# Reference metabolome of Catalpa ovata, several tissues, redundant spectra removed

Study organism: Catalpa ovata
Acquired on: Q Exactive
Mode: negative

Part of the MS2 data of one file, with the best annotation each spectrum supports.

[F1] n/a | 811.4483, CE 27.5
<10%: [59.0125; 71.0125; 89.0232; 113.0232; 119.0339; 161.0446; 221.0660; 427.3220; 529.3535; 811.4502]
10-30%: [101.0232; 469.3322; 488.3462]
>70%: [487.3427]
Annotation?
Likely formula C42H68O15 ([M-H]-, ion C42H67O15-). (p = 0.98).
Annotated peaks: 469.3322: C30H45O4-; 487.3427: C30H47O5-; 811.4502: C42H67O15- precursor

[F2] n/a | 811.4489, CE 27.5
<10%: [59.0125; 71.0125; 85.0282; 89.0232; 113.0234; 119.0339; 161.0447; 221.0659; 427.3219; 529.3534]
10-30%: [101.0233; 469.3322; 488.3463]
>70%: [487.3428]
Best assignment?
Likely formula C42H68O15 ([M-H]-, ion C42H67O15-). (p = 0.98).
Annotated peaks: 161.0447: C6H9O5-; 469.3322: C30H45O4-; 487.3428: C30H47O5-

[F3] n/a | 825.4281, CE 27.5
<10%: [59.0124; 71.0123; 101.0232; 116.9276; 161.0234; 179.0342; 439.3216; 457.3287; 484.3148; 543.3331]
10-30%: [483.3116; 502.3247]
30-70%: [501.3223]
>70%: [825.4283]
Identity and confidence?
Likely formula C42H66O16 ([M-H]-, ion C42H65O16-). (p = 0.97).
Possible structures for C42H66O16 [M-H]- (probability): CC1CCC2(C(=O)OC3OC(COC4OC(CO)C(O)C(O)C4O)C(O)C(O)C3O)CCC3(C)C(=CCC4C5(C)CCC(O)C(C)(C(=O)O)C5CCC43C)C2C1(C)O (0.28); CC1(CO)CCC2(C(=O)OC3OC(COC4OC(CO)C(O)C(O)C4O)C(O)C(O)C3O)CCC3(C)C(=CCC4C5(C)CCC(O)C(C)(C(=O)O)C5CCC43C)C2C1 (0.04); CC1CCC2(C(=O)OC3OC(CO)C(OC4OC(CO)C(O)C(O)C4O)C(O)C3O)CCC3(C)C(=CCC4C5(C)CCC(O)C(C)(C(=O)O)C5CCC43C)C2C1(C)O (in silico) (0.03); CC1CCC2C(C(=O)OC3OC(COC4OC(CO)C(O)C(O)C4O)C(O)C(O)C3O)CC3(C)C(=CCC4C5(C)CCC(O)C(C)(C(=O)O)C5CCC43C)C2C1(C)O (0.03); none of these (0.62)
Annotated peaks: 179.0342: C9H7O4-; 439.3216: C29H43O3-; 483.3116: C30H43O5-; 501.3223: C30H45O6-; 543.3331: C32H47O7-; 825.4283: C42H65O16- precursor

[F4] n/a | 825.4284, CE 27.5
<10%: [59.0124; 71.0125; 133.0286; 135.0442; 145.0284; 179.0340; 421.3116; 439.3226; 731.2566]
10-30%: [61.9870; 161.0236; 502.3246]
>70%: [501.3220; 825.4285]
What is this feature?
The ion is C42H65O16-. (p = 0.91).
Annotated peaks: 133.0286: C8H5O2-; 161.0236: C9H5O3-; 421.3116: C29H41O2-; 439.3226: C29H43O3-; 501.3220: C30H45O6-; 825.4285: C42H65O16- precursor

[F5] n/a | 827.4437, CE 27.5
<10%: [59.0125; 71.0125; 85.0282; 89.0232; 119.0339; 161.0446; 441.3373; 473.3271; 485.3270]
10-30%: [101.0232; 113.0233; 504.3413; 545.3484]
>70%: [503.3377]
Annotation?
Likely formula C42H68O16 ([M-H]-, ion C42H67O16-). (p = 0.97).
Possible structures for C42H68O16 [M-H]- (probability): CC1(C)CCC2(C(=O)OC3OC(CO)C(O)C(O)C3OC3OC(CO)C(O)C(O)C3O)CCC3(C)C(=CCC4C5(C)CC(O)C(O)C(C)(CO)C5CCC43C)C2C1O (0.10); none of these (0.90)
Annotated peaks: 441.3373: C29H45O3-; 473.3271: C29H45O5-; 485.3270: C30H45O5-; 503.3377: C30H47O6-; 545.3484: C32H49O7-

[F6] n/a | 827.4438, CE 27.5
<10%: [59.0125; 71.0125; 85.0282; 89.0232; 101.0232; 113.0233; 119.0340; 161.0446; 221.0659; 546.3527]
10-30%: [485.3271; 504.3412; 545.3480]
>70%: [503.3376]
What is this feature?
Likely formula C42H68O16 ([M-H]-, ion C42H67O16-). (p = 0.97).
Possible structures for C42H68O16 [M-H]- (probability): CC1(C)CCC2(C(=O)OC3OC(CO)C(O)C(O)C3OC3OC(CO)C(O)C(O)C3O)CCC3(C)C(=CCC4C5(C)CC(O)C(O)C(C)(CO)C5CCC43C)C2C1O (0.10); none of these (0.90)
Annotated peaks: 485.3271: C30H45O5-; 503.3376: C30H47O6-; 545.3480: C32H49O7-

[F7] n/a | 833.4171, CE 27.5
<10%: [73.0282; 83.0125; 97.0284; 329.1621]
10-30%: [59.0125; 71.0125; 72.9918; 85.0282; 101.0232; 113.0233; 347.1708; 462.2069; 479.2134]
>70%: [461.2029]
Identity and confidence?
The ion is C40H65O18-. (p = 0.94).
Annotated peaks: 347.1708: C16H27O8-; 461.2029: C21H33O11-; 479.2134: C21H35O12-

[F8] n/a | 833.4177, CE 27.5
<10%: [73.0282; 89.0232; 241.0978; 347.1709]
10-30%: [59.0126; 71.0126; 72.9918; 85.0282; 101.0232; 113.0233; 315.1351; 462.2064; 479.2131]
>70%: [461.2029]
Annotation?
The ion is C40H65O18-. (p = 0.94).
Annotated peaks: 347.1709: C16H27O8-; 461.2029: C21H33O11-; 479.2131: C21H35O12-

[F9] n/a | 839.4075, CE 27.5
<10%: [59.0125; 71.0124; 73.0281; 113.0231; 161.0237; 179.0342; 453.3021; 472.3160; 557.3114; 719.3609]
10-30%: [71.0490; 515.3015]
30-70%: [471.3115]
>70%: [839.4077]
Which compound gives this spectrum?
The ion is C42H63O17-. (p = 0.91).
Annotated peaks: 161.0237: C9H5O3-; 179.0342: C9H7O4-; 453.3021: C29H41O4-; 471.3115: C29H43O5-; 515.3015: C30H43O7-; 557.3114: C32H45O8-; 839.4077: C42H63O17- precursor

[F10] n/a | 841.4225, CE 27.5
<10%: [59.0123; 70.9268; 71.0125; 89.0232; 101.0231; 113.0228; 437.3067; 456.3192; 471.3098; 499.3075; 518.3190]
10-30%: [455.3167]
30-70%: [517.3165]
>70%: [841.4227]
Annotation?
Likely formula C42H66O17 ([M-H]-, ion C42H65O17-). (p = 0.96).
Annotated peaks: 437.3067: C29H41O3-; 455.3167: C29H43O4-; 499.3075: C30H43O6-; 517.3165: C30H45O7-; 841.4227: C42H65O17- precursor

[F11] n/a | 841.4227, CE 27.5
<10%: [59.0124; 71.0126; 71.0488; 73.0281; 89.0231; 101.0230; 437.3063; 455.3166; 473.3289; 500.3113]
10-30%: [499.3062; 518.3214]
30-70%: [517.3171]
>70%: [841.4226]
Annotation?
Likely formula C42H66O17 ([M-H]-, ion C42H65O17-). (p = 0.99).
Annotated peaks: 437.3063: C29H41O3-; 455.3166: C29H43O4-; 473.3289: C29H45O5-; 499.3062: C30H43O6-; 517.3171: C30H45O7-; 841.4226: C42H65O17- precursor

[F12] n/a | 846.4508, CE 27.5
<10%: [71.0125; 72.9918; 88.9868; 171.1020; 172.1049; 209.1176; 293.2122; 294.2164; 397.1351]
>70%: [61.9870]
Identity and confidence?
No confident match or formula.

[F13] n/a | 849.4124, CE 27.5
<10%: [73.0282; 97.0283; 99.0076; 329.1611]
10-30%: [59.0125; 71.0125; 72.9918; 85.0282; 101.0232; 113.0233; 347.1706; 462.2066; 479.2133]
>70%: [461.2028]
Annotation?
The ion is C40H65O19-. (p = 0.95).
Annotated peaks: 329.1611: C16H25O7-; 347.1706: C16H27O8-; 461.2028: C21H33O11-; 479.2133: C21H35O12-

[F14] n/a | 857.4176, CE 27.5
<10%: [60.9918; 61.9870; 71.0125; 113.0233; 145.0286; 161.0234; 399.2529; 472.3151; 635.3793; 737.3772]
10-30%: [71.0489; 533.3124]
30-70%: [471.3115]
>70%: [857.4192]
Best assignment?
The ion is C42H65O18-. (p = 1.00).
Annotated peaks: 145.0286: C9H5O2-; 471.3115: C29H43O5-; 533.3124: C30H45O8-; 635.3793: C35H55O10-; 737.3772: C38H57O14-; 857.4192: C42H65O18- precursor

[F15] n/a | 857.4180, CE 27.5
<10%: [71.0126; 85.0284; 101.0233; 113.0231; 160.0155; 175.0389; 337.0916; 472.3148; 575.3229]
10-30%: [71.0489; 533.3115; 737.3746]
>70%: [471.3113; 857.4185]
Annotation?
Likely formula C42H66O18 ([M-H]-, ion C42H65O18-). (p = 0.99).
Annotated peaks: 471.3113: C29H43O5-; 533.3115: C30H45O8-; 575.3229: C32H47O9-; 737.3746: C38H57O14-; 857.4185: C42H65O18- precursor

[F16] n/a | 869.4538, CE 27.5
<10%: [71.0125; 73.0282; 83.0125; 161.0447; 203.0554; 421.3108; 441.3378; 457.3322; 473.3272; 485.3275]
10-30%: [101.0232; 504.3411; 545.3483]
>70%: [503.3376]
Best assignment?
Likely formula C44H70O17 ([M-H]-, ion C44H69O17-). (p = 0.90).
Annotated peaks: 203.0554: C8H11O6-; 441.3378: C29H45O3-; 503.3376: C30H47O6-; 545.3483: C32H49O7-

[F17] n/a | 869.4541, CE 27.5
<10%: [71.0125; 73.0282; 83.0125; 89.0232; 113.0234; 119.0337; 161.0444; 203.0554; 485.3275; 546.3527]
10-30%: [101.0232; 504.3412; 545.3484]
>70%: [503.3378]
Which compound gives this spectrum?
Likely formula C44H70O17 ([M-H]-, ion C44H69O17-). (p = 0.90).
Annotated peaks: 485.3275: C30H45O5-; 503.3378: C30H47O6-; 545.3484: C32H49O7-

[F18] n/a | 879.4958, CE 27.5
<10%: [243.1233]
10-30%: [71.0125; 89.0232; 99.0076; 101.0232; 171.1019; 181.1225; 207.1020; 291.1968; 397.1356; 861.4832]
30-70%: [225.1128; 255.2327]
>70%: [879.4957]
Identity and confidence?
Likely formula C43H76O18 ([M-H]-, ion C43H75O18-). (p = 0.90).
Annotated peaks: 171.1019: C9H15O3-; 207.1020: C12H15O3-; 225.1128: C12H17O4-; 243.1233: C12H19O5-; 255.2327: C16H31O2-; 291.1968: C18H27O3-; 397.1356: C15H25O12-; 861.4832: C43H73O17-; 879.4957: C43H75O18- precursor

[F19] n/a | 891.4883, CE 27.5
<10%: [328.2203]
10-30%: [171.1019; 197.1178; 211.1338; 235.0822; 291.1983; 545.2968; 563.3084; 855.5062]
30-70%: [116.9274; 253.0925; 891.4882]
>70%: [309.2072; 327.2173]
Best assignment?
Not annotated.

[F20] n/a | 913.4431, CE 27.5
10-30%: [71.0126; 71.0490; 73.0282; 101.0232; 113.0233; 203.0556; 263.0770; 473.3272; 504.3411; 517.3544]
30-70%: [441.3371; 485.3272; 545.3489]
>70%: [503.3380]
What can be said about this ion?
Likely formula C45H70O19 ([M-H]-, ion C45H69O19-). (p = 0.93).
Annotated peaks: 203.0556: C8H11O6-; 263.0770: C10H15O8-; 441.3371: C29H45O3-; 473.3272: C29H45O5-; 485.3272: C30H45O5-; 503.3380: C30H47O6-; 517.3544: C31H49O6-; 545.3489: C32H49O7-

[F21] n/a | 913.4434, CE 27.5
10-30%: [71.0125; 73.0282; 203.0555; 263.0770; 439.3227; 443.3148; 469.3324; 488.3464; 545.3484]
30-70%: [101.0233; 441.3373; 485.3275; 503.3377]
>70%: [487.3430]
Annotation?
Likely formula C45H70O19 ([M-H]-, ion C45H69O19-). (p = 0.93).
Annotated peaks: 203.0555: C8H11O6-; 263.0770: C10H15O8-; 439.3227: C29H43O3-; 441.3373: C29H45O3-; 469.3324: C30H45O4-; 485.3275: C30H45O5-; 487.3430: C30H47O5-; 503.3377: C30H47O6-; 545.3484: C32H49O7-

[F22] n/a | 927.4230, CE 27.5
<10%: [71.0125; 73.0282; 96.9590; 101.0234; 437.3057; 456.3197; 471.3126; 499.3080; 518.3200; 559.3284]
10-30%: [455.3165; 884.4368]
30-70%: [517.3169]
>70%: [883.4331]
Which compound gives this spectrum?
Likely formula C45H68O20 ([M-H]-, ion C45H67O20-). (p = 0.97).
Annotated peaks: 437.3057: C29H41O3-; 455.3165: C29H43O4-; 499.3080: C30H43O6-; 517.3169: C30H45O7-; 883.4331: C44H67O18-

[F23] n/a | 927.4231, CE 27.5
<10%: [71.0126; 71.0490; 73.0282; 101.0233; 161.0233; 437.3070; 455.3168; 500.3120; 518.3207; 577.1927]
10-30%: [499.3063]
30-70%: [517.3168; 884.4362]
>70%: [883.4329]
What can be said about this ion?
Likely formula C45H68O20 ([M-H]-, ion C45H67O20-). (p = 0.96).
Annotated peaks: 437.3070: C29H41O3-; 455.3168: C29H43O4-; 499.3063: C30H43O6-; 517.3168: C30H45O7-; 883.4329: C44H67O18-

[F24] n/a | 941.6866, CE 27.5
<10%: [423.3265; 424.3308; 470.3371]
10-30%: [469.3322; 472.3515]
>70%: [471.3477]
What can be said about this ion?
Unknown.

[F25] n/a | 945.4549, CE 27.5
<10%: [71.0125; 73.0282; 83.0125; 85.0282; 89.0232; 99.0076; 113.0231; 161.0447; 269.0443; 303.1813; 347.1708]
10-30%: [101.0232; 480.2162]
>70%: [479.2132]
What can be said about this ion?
Unknown.

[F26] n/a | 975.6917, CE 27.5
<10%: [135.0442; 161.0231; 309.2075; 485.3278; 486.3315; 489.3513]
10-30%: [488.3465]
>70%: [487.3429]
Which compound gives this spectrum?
The ion is C60H95O10-. (p = 0.97).
Annotated peaks: 485.3278: C30H45O5-; 487.3429: C30H47O5-
